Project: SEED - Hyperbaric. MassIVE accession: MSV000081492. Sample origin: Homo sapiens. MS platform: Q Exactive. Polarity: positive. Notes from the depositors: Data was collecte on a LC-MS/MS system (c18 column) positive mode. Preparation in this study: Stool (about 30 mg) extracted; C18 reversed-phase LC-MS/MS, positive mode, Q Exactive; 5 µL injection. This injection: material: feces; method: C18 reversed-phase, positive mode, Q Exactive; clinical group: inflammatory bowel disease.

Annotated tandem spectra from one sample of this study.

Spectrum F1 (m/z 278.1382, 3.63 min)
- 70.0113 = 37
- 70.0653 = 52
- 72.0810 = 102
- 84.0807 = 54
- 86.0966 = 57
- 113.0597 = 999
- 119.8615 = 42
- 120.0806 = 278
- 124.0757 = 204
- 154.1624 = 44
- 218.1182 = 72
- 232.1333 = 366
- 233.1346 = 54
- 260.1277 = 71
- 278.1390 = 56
Likely formula C15H19NO4 ([M+H]+, ion C15H20NO4+). Class: Carboxylic acids and derivatives.
Candidates for C15H19NO4 [M+H]+, with the chance of each: 0.20 2-(5-oxohexanoylamino)-3-phenylpropanoic acid, CC(=O)CCCC(=O)NC(Cc1ccccc1)C(=O)O; 0.06 CCC(=O)CCC(=O)NC(Cc1ccccc1)C(=O)O (in silico); 0.74 none of these
Peaks: m/z 278.1390 precursor; m/z 260.1277 C15H18NO3+ (H2O lost); m/z 232.1333 C14H18NO2+ (CH2O2 lost); m/z 218.1182 C13H16NO2+ (C2H4O2 lost); m/z 124.0757 C7H10NO+ (C8H10O3 lost); m/z 120.0806 C8H10N+ (C7H10O4 lost); m/z 113.0597 C6H9O2+ (C9H11NO2 lost); m/z 86.0966 C5H12N+ (C10H8O4 lost); m/z 84.0807 C5H10N+ (C10H10O4 lost); m/z 72.0810 C4H10N+; m/z 70.0653 C4H8N+

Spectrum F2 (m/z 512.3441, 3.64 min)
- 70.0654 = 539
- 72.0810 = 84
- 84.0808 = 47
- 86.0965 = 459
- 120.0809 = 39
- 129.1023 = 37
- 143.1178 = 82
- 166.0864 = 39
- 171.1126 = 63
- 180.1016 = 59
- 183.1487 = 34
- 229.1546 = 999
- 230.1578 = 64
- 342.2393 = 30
Likely formula C25H45N5O6 ([M+H]+, ion C25H46N5O6+).
Peaks: m/z 229.1546 C11H21N2O3+; m/z 180.1016 C10H14NO2+; m/z 171.1126 C8H15N2O2+; m/z 143.1178 C7H15N2O+; m/z 86.0965 C5H12N+; m/z 84.0808 C5H10N+; m/z 72.0810 C4H10N+; m/z 70.0654 C4H8N+

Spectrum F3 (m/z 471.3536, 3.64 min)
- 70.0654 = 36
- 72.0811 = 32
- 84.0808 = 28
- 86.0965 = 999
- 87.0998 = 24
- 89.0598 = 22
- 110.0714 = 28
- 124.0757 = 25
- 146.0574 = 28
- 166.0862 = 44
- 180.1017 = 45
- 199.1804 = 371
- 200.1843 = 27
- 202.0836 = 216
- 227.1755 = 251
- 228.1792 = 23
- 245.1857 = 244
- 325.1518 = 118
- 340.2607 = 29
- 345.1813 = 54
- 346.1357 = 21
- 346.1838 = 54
Likely formula C24H46N4O5 ([M+H]+, ion C24H47N4O5+).
Peaks: m/z 245.1857 C12H25N2O3+; m/z 227.1755 C12H23N2O2+; m/z 199.1804 C11H23N2O+; m/z 180.1017 C10H14NO2+; m/z 166.0862 C9H12NO2+; m/z 86.0965 C5H12N+

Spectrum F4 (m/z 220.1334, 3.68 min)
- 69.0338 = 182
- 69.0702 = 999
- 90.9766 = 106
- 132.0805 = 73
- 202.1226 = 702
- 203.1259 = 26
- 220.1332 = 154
Likely formula C13H17NO2 ([M+H]+, ion C13H18NO2+).
Peaks: m/z 220.1332 precursor; m/z 202.1226 C13H16NO+ (H2O lost); m/z 132.0805 C9H10N+ (C4H8O2 lost); m/z 69.0702 C5H9+ (C8H9NO2 lost); m/z 69.0338 C4H5O+ (C9H13NO lost)

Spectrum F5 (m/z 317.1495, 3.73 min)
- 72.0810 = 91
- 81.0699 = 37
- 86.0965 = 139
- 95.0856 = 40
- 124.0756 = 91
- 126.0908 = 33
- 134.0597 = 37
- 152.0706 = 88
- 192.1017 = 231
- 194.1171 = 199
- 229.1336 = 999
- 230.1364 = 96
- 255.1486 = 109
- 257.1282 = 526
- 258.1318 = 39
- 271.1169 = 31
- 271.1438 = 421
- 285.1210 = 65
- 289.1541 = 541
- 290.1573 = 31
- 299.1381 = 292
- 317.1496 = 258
Likely formula C17H20N2O4 ([M+H]+, ion C17H21N2O4+). Class: Tetrapyrroles and derivatives.
Candidates for C17H20N2O4 [M+H]+, with the chance of each: 0.11 CCC1=C(C)C(=O)NC1=Cc1[nH]c(C=O)c(CCC(=O)O)c1C (in silico); 0.05 CCC1=C(C)C(=Cc2[nH]c(C=O)c(CCC(=O)O)c2C)NC1=O (in silico); 0.84 none of these
Peaks: m/z 317.1496 precursor; m/z 299.1381 C17H19N2O3+ (H2O lost); m/z 289.1541 C16H21N2O3+ (CO lost); m/z 271.1438 C16H19N2O2+ (CH2O2 lost); m/z 257.1282 C15H17N2O2+ (C2H4O2 lost); m/z 255.1486 C16H19N2O+ (CH2O3 lost); m/z 229.1336 C14H17N2O+ (C3H4O3 lost); m/z 194.1171 C11H16NO2+ (C6H5NO2 lost); m/z 192.1017 C11H14NO2+ (C6H7NO2 lost); m/z 152.0706 C8H10NO2+ (C9H11NO2 lost); m/z 124.0756 C7H10NO+ (C10H11NO3 lost); m/z 86.0965 C5H12N+; m/z 72.0810 C4H10N+

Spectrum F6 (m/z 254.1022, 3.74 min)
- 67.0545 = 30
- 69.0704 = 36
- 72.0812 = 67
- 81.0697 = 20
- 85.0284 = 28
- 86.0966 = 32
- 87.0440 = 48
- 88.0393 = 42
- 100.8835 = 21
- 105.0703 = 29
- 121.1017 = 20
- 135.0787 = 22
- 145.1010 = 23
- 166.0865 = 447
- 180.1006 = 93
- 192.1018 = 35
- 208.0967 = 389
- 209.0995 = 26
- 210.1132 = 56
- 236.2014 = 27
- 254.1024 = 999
Tentative composition C12H16NO5+.
Peaks: m/z 254.1024 precursor; m/z 210.1132 C11H16NO3+ (CO2 lost); m/z 208.0967 C11H14NO3+ (CH2O2 lost); m/z 192.1018 C11H14NO2+ (CH2O3 lost); m/z 166.0865 C9H12NO2+ (C3H4O3 lost); m/z 145.1010 C11H13+ (CH3NO5 lost); m/z 121.1017 C9H13+ (C3H3NO5 lost); m/z 105.0703 C8H9+ (C4H7NO5 lost); m/z 88.0393 C3H6NO2+ (C9H10O3 lost); m/z 87.0440 C4H7O2+ (C8H9NO3 lost); m/z 86.0966 C5H12N+ (C7H4O5 lost); m/z 85.0284 C4H5O2+ (C8H11NO3 lost); m/z 81.0697 C6H9+ (C6H7NO5 lost); m/z 72.0812 C4H10N+ (C8H6O5 lost); m/z 69.0704 C5H9+ (C7H7NO5 lost); m/z 67.0545 C5H7+ (C7H9NO5 lost)

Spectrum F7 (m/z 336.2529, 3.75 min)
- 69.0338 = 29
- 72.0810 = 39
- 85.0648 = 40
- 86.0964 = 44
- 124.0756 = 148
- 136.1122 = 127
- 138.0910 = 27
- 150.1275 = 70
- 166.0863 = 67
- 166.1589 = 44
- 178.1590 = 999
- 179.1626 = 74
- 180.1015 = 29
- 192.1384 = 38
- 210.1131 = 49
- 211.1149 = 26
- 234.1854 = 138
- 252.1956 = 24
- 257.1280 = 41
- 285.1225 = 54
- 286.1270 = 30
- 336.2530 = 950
Ion formula C20H34NO3+; adduct and structure open.
Peaks: m/z 336.2530 precursor; m/z 234.1854 C15H24NO+ (C5H10O2 lost); m/z 210.1131 C11H16NO3+ (C9H18 lost); m/z 178.1590 C12H20N+ (C8H14O3 lost); m/z 166.1589 C11H20N+ (C9H14O3 lost); m/z 166.0863 C9H12NO2+ (C11H22O lost); m/z 150.1275 C10H16N+ (C10H18O3 lost); m/z 136.1122 C9H14N+; m/z 124.0756 C7H10NO+; m/z 86.0964 C5H12N+; m/z 85.0648 C5H9O+

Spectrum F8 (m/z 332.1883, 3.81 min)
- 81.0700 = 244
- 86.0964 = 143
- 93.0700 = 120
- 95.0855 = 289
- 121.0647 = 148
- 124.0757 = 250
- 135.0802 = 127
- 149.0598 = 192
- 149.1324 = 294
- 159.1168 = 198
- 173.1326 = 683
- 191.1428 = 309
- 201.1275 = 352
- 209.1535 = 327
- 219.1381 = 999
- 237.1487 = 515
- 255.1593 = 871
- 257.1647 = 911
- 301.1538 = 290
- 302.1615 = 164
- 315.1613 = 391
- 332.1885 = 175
Ion formula C16H30NO4S+; adduct and structure open.
Peaks: m/z 332.1885 precursor; m/z 315.1613 C16H27O4S+ (NH3 lost); m/z 255.1593 C14H23O4+ (C2H7NS lost); m/z 237.1487 C14H21O3+ (C2H9NOS lost); m/z 219.1381 C14H19O2+ (C2H11NO2S lost); m/z 209.1535 C13H21O2+ (C3H9NO2S lost); m/z 201.1275 C14H17O+ (C2H13NO3S lost); m/z 191.1428 C13H19O+ (C3H11NO3S lost); m/z 173.1326 C13H17+ (C3H13NO4S lost); m/z 159.1168 C12H15+ (C4H15NO4S lost); m/z 149.1324 C11H17+ (C5H13NO4S lost); m/z 149.0598 C9H9O2+ (C7H21NO2S lost); m/z 135.0802 C9H11O+ (C7H19NO3S lost); m/z 121.0647 C8H9O+; m/z 95.0855 C7H11+; m/z 93.0700 C7H9+; m/z 81.0700 C6H9+

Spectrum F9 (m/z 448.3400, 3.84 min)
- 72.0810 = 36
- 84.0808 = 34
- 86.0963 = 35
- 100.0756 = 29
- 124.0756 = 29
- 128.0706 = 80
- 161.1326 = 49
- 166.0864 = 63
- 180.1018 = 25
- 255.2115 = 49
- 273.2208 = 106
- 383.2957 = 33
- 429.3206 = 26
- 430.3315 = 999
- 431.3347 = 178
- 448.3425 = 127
Ion formula C27H46NO4+; adduct and structure open. Class: Steroids and steroid derivatives.
Peaks: m/z 448.3425 precursor; m/z 430.3315 C27H44NO3+ (H2O lost); m/z 273.2208 C19H29O+ (C8H17NO3 lost); m/z 255.2115 C19H27+ (C8H19NO4 lost); m/z 166.0864 C9H12NO2+; m/z 161.1326 C12H17+; m/z 128.0706 C6H10NO2+

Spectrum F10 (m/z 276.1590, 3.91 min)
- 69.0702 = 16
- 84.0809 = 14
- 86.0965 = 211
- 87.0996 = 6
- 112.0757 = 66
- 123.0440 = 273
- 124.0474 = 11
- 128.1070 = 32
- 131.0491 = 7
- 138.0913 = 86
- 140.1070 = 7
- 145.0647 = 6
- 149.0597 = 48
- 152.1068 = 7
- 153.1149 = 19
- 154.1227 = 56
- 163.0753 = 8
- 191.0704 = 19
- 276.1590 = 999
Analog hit: Piperanine | O=C(C=CCCc1ccc2c(c1)OCO2)N1CCCCC1 | [M+H]+ | delta -12.0000 | -C. Likely C16H21NO3, observed as [M+H]+. The scaffold is a hypothesis.
Peaks: m/z 276.1590 precursor; m/z 191.0704 C11H11O3+ (C5H11N lost); m/z 163.0753 C10H11O2+ (C6H11NO lost); m/z 154.1227 C9H16NO+ (C7H6O2 lost); m/z 152.1068 C9H14NO+ (C7H8O2 lost); m/z 149.0597 C9H9O2+ (C7H13NO lost); m/z 145.0647 C10H9O+ (C6H13NO2 lost); m/z 140.1070 C8H14NO+ (C8H8O2 lost); m/z 138.0913 C8H12NO+ (C8H10O2 lost); m/z 131.0491 C9H7O+ (C7H15NO2 lost); m/z 128.1070 C7H14NO+ (C9H8O2 lost); m/z 123.0440 C7H7O2+ (C9H15NO lost); m/z 112.0757 C6H10NO+ (C10H12O2 lost); m/z 86.0965 C5H12N+ (C11H10O3 lost); m/z 84.0809 C5H10N+ (C11H12O3 lost); m/z 69.0702 C5H9+

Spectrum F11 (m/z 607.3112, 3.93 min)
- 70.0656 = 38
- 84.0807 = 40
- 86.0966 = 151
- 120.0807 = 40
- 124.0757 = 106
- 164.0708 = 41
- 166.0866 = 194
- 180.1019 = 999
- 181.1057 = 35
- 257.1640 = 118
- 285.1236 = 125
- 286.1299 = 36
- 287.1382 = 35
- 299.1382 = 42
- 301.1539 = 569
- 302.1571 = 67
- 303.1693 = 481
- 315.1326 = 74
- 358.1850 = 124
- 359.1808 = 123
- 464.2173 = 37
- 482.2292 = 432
Likely formula C33H42N4O7 ([M+H]+, ion C33H43N4O7+). Class: Tetrapyrroles and derivatives.
Peaks: m/z 482.2292 C26H32N3O6+ (C7H11NO lost); m/z 359.1808 C16H27N2O7+; m/z 315.1326 C17H19N2O4+; m/z 303.1693 C17H23N2O3+; m/z 301.1539 C17H21N2O3+; m/z 299.1382 C17H19N2O3+; m/z 285.1236 C16H17N2O3+; m/z 257.1640 C16H21N2O+; m/z 180.1019 C10H14NO2+; m/z 166.0866 C9H12NO2+; m/z 164.0708 C9H10NO2+; m/z 124.0757 C7H10NO+; m/z 120.0807 C8H10N+; m/z 86.0966 C5H12N+

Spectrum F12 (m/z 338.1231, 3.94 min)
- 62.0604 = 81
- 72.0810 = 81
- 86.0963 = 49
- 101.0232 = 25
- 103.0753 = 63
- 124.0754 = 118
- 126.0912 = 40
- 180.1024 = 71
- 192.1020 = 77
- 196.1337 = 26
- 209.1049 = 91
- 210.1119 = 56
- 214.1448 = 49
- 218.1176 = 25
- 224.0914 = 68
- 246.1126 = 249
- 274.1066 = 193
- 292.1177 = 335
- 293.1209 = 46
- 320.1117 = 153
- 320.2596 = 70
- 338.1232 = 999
Likely formula C16H19NO7 ([M+H]+, ion C16H20NO7+).
Peaks: m/z 338.1232 precursor; m/z 320.1117 C16H18NO6+ (H2O lost); m/z 292.1177 C15H18NO5+ (CH2O2 lost); m/z 274.1066 C15H16NO4+ (CH2O2 + H2O lost); m/z 246.1126 C14H16NO3+ (C2H4O4 lost); m/z 224.0914 C11H14NO4+ (C5H6O3 lost); m/z 218.1176 C13H16NO2+ (C3H4O5 lost); m/z 210.1119 C11H16NO3+ (C5H4O4 lost); m/z 209.1049 C11H15NO3+•; m/z 192.1020 C11H14NO2+ (C5H6O5 lost); m/z 180.1024 C10H14NO2+ (C6H6O5 lost); m/z 126.0912 C7H12NO+; m/z 124.0754 C7H10NO+; m/z 103.0753 C5H11O2+; m/z 101.0232 C4H5O3+; m/z 86.0963 C5H12N+; m/z 72.0810 C4H10N+; m/z 62.0604 C2H8NO+

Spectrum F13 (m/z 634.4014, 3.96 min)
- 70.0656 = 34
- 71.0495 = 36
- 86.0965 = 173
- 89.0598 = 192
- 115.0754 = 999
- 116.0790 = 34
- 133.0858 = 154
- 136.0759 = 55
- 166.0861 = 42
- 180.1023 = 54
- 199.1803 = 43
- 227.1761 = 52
Likely formula C28H56O14 ([M+NH4]+, ion C28H60NO14+).
Candidates for C28H56O14 [M+NH4]+, with the chance of each: 0.48 CCCC(=O)OCCOCCOCCOCCOCCOCCOCCOCCOCCOCCOCCOCCO; 0.04 CC(C)C(=O)OCCOCCOCCOCCOCCOCCOCCOCCOCCOCCOCCOCCO (in silico); 0.48 none of these
Peaks: m/z 180.1023 C10H14NO2+; m/z 166.0861 C9H12NO2+; m/z 133.0858 C6H13O3+; m/z 115.0754 C6H11O2+; m/z 89.0598 C4H9O2+

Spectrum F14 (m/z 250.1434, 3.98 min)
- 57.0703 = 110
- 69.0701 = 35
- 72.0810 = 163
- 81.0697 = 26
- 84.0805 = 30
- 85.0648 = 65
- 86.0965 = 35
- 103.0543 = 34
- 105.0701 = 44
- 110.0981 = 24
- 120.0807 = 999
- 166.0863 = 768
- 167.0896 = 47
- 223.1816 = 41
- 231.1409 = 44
Ion formula C14H20NO3+; adduct and structure open. Class: Carboxylic acids and derivatives.
Peaks: m/z 166.0863 C9H12NO2+ (C5H8O lost); m/z 120.0807 C8H10N+ (C6H10O3 lost); m/z 105.0701 C8H9+ (C6H11NO3 lost); m/z 85.0648 C5H9O+ (C9H11NO2 lost); m/z 72.0810 C4H10N+ (C10H10O3 lost); m/z 57.0703 C4H9+ (C10H11NO3 lost)

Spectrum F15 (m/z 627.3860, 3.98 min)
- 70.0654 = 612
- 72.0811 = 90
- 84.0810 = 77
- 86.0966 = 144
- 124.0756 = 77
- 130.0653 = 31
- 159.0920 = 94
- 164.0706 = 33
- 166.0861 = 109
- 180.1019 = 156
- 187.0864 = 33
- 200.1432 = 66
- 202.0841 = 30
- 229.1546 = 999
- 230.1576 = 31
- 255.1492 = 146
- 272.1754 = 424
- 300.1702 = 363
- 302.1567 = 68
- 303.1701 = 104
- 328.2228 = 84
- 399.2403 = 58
Likely formula C33H50N6O6 ([M+H]+, ion C33H51N6O6+). Class: Polypeptides.
Peaks: m/z 328.2228 C16H30N3O4+; m/z 303.1701 C17H23N2O3+; m/z 300.1702 C17H22N3O2+; m/z 272.1754 C16H22N3O+; m/z 255.1492 C16H19N2O+; m/z 229.1546 C11H21N2O3+; m/z 200.1432 C14H18N+; m/z 180.1019 C10H14NO2+; m/z 166.0861 C9H12NO2+; m/z 159.0920 C10H11N2+; m/z 124.0756 C7H10NO+; m/z 86.0966 C5H12N+; m/z 84.0810 C5H10N+; m/z 72.0811 C4H10N+; m/z 70.0654 C4H8N+

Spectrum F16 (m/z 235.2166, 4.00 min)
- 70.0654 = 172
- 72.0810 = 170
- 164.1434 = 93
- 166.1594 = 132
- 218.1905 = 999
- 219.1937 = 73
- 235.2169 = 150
Likely formula C15H26N2 ([M+H]+, ion C15H27N2+).
Peaks: m/z 235.2169 precursor; m/z 218.1905 C15H24N+ (NH3 lost); m/z 166.1594 C11H20N+ (C4H7N lost); m/z 164.1434 C11H18N+ (C4H9N lost); m/z 72.0810 C4H10N+ (C11H17N lost); m/z 70.0654 C4H8N+ (C11H19N lost)

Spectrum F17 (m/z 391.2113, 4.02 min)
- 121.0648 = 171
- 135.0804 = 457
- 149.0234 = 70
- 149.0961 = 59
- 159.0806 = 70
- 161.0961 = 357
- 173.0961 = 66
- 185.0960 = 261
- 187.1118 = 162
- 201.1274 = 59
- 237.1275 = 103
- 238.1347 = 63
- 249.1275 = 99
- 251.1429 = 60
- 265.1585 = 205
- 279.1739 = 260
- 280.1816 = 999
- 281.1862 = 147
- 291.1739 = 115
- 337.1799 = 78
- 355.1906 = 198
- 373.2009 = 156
Level 3: related to the [M+H]+ ion of Methylprednisolone, CC1=C2CC(=O)C=CC2(C)C2C(O)CC3(C)C(CCC3(O)C(=O)CO)C2C1, with +O (+15.9949 Da). That gives C22H30O6 ([M+H]+). The link is tentative.
Peaks: m/z 373.2009 C22H29O5+ (H2O lost); m/z 355.1906 C22H27O4+ (2 H2O lost); m/z 337.1799 C22H25O3+ (3 H2O lost); m/z 291.1739 C21H23O+ (CH8O5 lost); m/z 280.1816 C20H24O+•; m/z 279.1739 C20H23O+ (C2H8O5 lost); m/z 265.1585 C19H21O+ (C3H10O5 lost); m/z 187.1118 C13H15O+; m/z 185.0960 C13H13O+; m/z 173.0961 C12H13O+; m/z 161.0961 C11H13O+; m/z 159.0806 C11H11O+; m/z 149.0961 C10H13O+; m/z 135.0804 C9H11O+; m/z 121.0648 C8H9O+

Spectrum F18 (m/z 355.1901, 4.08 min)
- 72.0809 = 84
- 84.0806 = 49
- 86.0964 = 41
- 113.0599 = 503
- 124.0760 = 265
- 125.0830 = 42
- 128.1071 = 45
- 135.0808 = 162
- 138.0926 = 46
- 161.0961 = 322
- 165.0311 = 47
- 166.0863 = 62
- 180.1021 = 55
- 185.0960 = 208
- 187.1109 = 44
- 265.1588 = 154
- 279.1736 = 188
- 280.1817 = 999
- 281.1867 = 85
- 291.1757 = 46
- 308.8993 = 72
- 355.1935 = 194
Ion formula C22H27O4+; adduct and structure open. Class: Steroids and steroid derivatives.
Peaks: m/z 355.1935 precursor; m/z 291.1757 C21H23O+ (CH2O2 + H2O lost); m/z 280.1817 C20H24O+•; m/z 279.1736 C20H23O+ (C2H4O3 lost); m/z 265.1588 C19H21O+ (C3H6O3 lost); m/z 187.1109 C13H15O+ (C9H12O3 lost); m/z 185.0960 C13H13O+ (C9H14O3 lost); m/z 161.0961 C11H13O+ (C11H14O3 lost); m/z 135.0808 C9H11O+; m/z 113.0599 C6H9O2+

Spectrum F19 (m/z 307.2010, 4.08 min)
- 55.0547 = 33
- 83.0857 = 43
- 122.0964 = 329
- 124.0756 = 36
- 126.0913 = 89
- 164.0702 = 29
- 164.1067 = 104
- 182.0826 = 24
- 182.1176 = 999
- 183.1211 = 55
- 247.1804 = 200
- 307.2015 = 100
Likely formula C17H26N2O3 ([M+H]+, ion C17H27N2O3+).
Peaks: m/z 307.2015 precursor; m/z 247.1804 C15H23N2O+ (C2H4O2 lost); m/z 182.1176 C10H16NO2+ (C7H11NO lost); m/z 164.1067 C10H14NO+ (C7H13NO2 lost); m/z 126.0913 C7H12NO+ (C10H15NO2 lost); m/z 122.0964 C8H12N+ (C9H15NO3 lost); m/z 83.0857 C6H11+

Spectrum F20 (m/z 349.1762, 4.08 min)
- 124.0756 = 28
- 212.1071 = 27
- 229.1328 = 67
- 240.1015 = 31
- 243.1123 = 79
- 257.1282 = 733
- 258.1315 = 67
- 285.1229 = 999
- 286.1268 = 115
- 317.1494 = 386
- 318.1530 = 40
Likely formula C18H24N2O5 ([M+H]+, ion C18H25N2O5+).
Peaks: m/z 317.1494 C17H21N2O4+ (CH4O lost); m/z 285.1229 C16H17N2O3+ (C2H8O2 lost); m/z 257.1282 C15H17N2O2+ (C3H8O3 lost); m/z 243.1123 C14H15N2O2+ (C4H10O3 lost); m/z 229.1328 C14H17N2O+ (C4H8O4 lost)

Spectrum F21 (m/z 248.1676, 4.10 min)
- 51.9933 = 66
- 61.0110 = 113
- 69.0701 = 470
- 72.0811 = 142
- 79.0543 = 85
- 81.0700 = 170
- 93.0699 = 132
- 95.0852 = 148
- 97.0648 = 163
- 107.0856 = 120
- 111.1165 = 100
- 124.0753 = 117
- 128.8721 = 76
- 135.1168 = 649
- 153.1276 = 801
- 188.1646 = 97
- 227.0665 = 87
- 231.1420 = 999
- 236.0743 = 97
Ion formula C12H26NO2S+; adduct and structure open.
Candidates, with the chance of each: 0.07 NCCSCCCCCCCCCC(=O)O as [M+H]+ (in silico); 0.04 CCCCCCCC1CC(=O)OCCS1 as [M+NH4]+ (in silico); 0.89 none of these
Peaks: m/z 231.1420 C12H23O2S+ (NH3 lost); m/z 188.1646 C10H22NO2+ (C2H4S lost); m/z 153.1276 C10H17O+ (C2H9NOS lost); m/z 135.1168 C10H15+ (C2H11NO2S lost); m/z 124.0753 C7H10NO+ (C5H16OS lost); m/z 111.1165 C8H15+ (C4H11NO2S lost); m/z 107.0856 C8H11+ (C4H15NO2S lost); m/z 97.0648 C6H9O+ (C6H17NOS lost); m/z 95.0852 C7H11+ (C5H15NO2S lost); m/z 93.0699 C7H9+ (C5H17NO2S lost); m/z 81.0700 C6H9+ (C6H17NO2S lost); m/z 79.0543 C6H7+ (C6H19NO2S lost); m/z 72.0811 C4H10N+ (C8H16O2S lost); m/z 69.0701 C5H9+ (C7H17NO2S lost); m/z 61.0110 C2H5S+ (C10H21NO2 lost)

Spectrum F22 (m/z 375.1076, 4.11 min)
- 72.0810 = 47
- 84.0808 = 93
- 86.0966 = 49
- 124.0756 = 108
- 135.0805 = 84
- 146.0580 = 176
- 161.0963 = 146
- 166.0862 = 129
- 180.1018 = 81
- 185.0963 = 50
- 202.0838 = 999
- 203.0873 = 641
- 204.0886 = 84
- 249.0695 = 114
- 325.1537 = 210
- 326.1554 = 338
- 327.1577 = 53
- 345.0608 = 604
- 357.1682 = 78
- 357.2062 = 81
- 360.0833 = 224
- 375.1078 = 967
Likely formula C19H18O8 ([M+H]+, ion C19H19O8+). Class: Flavonoids.
Candidates for C19H18O8 [M+H]+, with the chance of each: 0.15 Ternatin, COc1cc(-c2oc3c(OC)c(OC)cc(O)c3c(=O)c2OC)ccc1O; 0.10 Calycopterin, COc1c(OC)c(O)c2c(=O)c(OC)c(-c3ccc(O)cc3)oc2c1OC; 0.05 8-Methoxycirsilineol, COc1cc(-c2cc(=O)c3c(O)c(OC)c(OC)c(OC)c3o2)ccc1O; 0.04 COc1c(OC)c(O)c2c(=O)c(OC)c(-c3cccc(O)c3)oc2c1OC; 0.04 Hymenoxin, COc1ccc(-c2cc(=O)c3c(O)c(OC)c(O)c(OC)c3o2)cc1OC; 0.62 none of these
Peaks: m/z 375.1078 precursor; m/z 360.0833 C18H16O8+•; m/z 345.0608 C17H13O8+ (C2H6 lost); m/z 185.0963 C13H13O+ (C6H6O7 lost); m/z 161.0963 C11H13O+; m/z 135.0805 C9H11O+

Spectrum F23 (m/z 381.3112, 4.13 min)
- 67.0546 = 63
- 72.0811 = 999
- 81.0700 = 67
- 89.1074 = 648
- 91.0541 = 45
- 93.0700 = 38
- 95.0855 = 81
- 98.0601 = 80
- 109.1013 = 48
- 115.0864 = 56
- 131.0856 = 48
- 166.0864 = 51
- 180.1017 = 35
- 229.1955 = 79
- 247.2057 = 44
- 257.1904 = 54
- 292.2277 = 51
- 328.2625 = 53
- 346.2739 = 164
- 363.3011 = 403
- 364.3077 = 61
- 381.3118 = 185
Likely formula C22H40N2O3 ([M+H]+, ion C22H41N2O3+).
Candidates for C22H40N2O3 [M+H]+, with the chance of each: 0.11 CCCCCC(O)C=CC1CCC(=O)C1CCCCC(=O)NCCCCN (in silico); 0.89 none of these
Peaks: m/z 381.3118 precursor; m/z 363.3011 C22H39N2O2+ (H2O lost); m/z 346.2739 C22H36NO2+ (H2O + NH3 lost); m/z 328.2625 C22H34NO+ (2 H2O + NH3 lost); m/z 292.2277 C18H30NO2+ (C4H11NO lost); m/z 247.2057 C17H27O+ (C5H14N2O2 lost); m/z 166.0864 C9H12NO2+; m/z 131.0856 C10H11+; m/z 115.0864 C5H11N2O+; m/z 109.1013 C8H13+; m/z 98.0601 C5H8NO+; m/z 95.0855 C7H11+; m/z 91.0541 C7H7+; m/z 89.1074 C4H13N2+; m/z 81.0700 C6H9+; m/z 72.0811 C4H10N+; m/z 67.0546 C5H7+

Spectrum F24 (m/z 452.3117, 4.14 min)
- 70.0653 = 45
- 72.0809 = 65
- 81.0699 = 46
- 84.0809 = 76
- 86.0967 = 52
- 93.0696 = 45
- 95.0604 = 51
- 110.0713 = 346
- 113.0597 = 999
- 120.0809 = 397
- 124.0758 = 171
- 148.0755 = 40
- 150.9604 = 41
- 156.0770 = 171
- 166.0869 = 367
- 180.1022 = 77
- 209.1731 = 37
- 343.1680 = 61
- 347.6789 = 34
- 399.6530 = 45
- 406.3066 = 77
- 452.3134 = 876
Tentative composition C24H42N3O5+.
Peaks: m/z 452.3134 precursor; m/z 406.3066 C23H40N3O3+ (CH2O2 lost); m/z 180.1022 C10H14NO2+; m/z 166.0869 C9H12NO2+; m/z 156.0770 C6H10N3O2+; m/z 148.0755 C9H10NO+; m/z 124.0758 C7H10NO+; m/z 120.0809 C8H10N+; m/z 113.0597 C6H9O2+; m/z 110.0713 C5H8N3+; m/z 95.0604 C5H7N2+; m/z 93.0696 C7H9+; m/z 86.0967 C5H12N+; m/z 84.0809 C5H10N+; m/z 81.0699 C6H9+; m/z 72.0809 C4H10N+; m/z 70.0653 C4H8N+

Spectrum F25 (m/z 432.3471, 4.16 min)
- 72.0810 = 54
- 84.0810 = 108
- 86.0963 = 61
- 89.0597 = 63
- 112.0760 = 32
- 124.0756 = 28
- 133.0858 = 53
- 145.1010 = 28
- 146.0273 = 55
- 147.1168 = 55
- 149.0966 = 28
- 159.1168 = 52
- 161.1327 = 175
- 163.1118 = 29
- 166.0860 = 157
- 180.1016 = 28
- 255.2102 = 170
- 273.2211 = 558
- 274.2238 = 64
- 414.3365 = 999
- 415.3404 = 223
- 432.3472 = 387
Likely formula C27H45NO3 ([M+H]+, ion C27H46NO3+). Class: Steroids and steroid derivatives.
Candidates for C27H45NO3 [M+H]+, with the chance of each: 0.09 CC1CNC2(OC3CC4C5CCC6CC(O)CCC6(C)C5CCC4(C)C3C2C)C(O)C1; 0.04 CC1CNC2C(C)C3C(CC4C5CCC6CC(O)CCC6(C)C5CCC43C)OC2(O)C1; 0.04 CC1CNC2(CC1O)OC1CC3C4CCC5CC(O)CCC5(C)C4CCC3(C)C1C2C; 0.83 none of these
Peaks: m/z 432.3472 precursor; m/z 414.3365 C27H44NO2+ (H2O lost); m/z 273.2211 C19H29O+ (C8H17NO2 lost); m/z 255.2102 C19H27+ (C8H19NO3 lost); m/z 166.0860 C9H12NO2+; m/z 161.1327 C12H17+; m/z 159.1168 C12H15+; m/z 147.1168 C11H15+; m/z 86.0963 C5H12N+; m/z 84.0810 C5H10N+; m/z 72.0810 C4H10N+
